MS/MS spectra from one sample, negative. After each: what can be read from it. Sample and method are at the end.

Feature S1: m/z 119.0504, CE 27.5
strong (>30%): 119.0504 [precursor]
medium (5-30%): 93.0346 [C6H5O- loss of C2H2]
weak (<5%): 72.9931 91.0553 [C7H7- loss of CO] 75.0089
Assignment: C8H7O-; most likely C8H8O as [M-H]-. No structure assigned. Estimated probability 0.94.
Candidates for C8H8O [M-H]-, with the chance of each: Acetophenone, CC(=O)c1ccccc1 (34%); 2-Ethenylphenol, C=Cc1ccccc1O (7%); something else (59%)

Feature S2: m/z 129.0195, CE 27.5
strong (>30%): 72.9931 [C2HO3- loss of C3H4O] 67.0190 [C4H3O- loss of CH2O3] 83.0503
medium (5-30%): 57.0345 [C3H5O- loss of C2O3] 111.0454 129.0195 [precursor] 59.0137 [C2H3O2- loss of C3H2O2] 85.0296 [C4H5O2- loss of CO2] 85.0659 55.0187 [C3H3O- loss of C2H2O3]
weak (<5%): 70.9510 71.0138 [C3H3O2- loss of C2H2O2] 68.9980 119.0505
Assignment: C5H5O4-; most likely C5H6O4 as [M-H]-. No structure assigned. Estimated probability 0.91.
Candidates for C5H6O4 [M-H]-, with the chance of each: 2,3-dihydroxypent-4-ynoic acid, C#CC(O)C(O)C(=O)O (43%); 2,5-dihydroxypent-3-ynoic acid, O=C(O)C(O)C#CCO (21%); something else (36%)

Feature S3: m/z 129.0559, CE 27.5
strong (>30%): 72.9931 [C2HO3- loss of C4H8] 83.0503 [C5H7O- loss of CH2O2]
medium (5-30%): 111.0452 [C6H7O2- loss of H2O] 129.0558 [precursor] 85.0661 [C5H9O- loss of CO2]
Assignment: Ion formula C6H9O3-; adduct and structure open. Estimated probability 1.00.

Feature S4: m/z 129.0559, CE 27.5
strong (>30%): 72.9931 [C2HO3- loss of C4H8] 83.0503 [C5H7O- loss of CH2O2] 67.0190 [C4H3O- loss of C2H6O2]
medium (5-30%): 111.0454 [C6H7O2- loss of H2O] 129.0559 [precursor] 57.0346 [C3H5O- loss of C3H4O2] 85.0661 [C5H9O- loss of CO2] 59.0137 [C2H3O2- loss of C4H6O]
weak (<5%): 55.0187 [C3H3O- loss of C3H6O2] 71.0138 [C3H3O2- loss of C3H6O] 85.0296 [C4H5O2- loss of C2H4O] 68.9983
Assignment: Ion formula C6H9O3-; adduct and structure open. Estimated probability 1.00.

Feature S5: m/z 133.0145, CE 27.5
strong (>30%): 115.0038 [C4H3O4- loss of H2O] 71.0139 [C3H3O2- loss of CH2O3]
medium (5-30%): 133.0144 [precursor] 72.9932 [C2HO3- loss of C2H4O2] 89.0246 [C3H5O3- loss of CO2]
weak (<5%): 116.0072 72.0173
Assignment: Ion formula C4H5O5-; adduct and structure open. Class: Hydroxy acids and derivatives. Estimated probability 1.00.

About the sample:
Species named by the depositors: Nephrolepis auriculata
Instrument: Q Exactive
Dataset: Reference metabolome of Nephrolepis auriculata, several tissues, redundant spectra removed
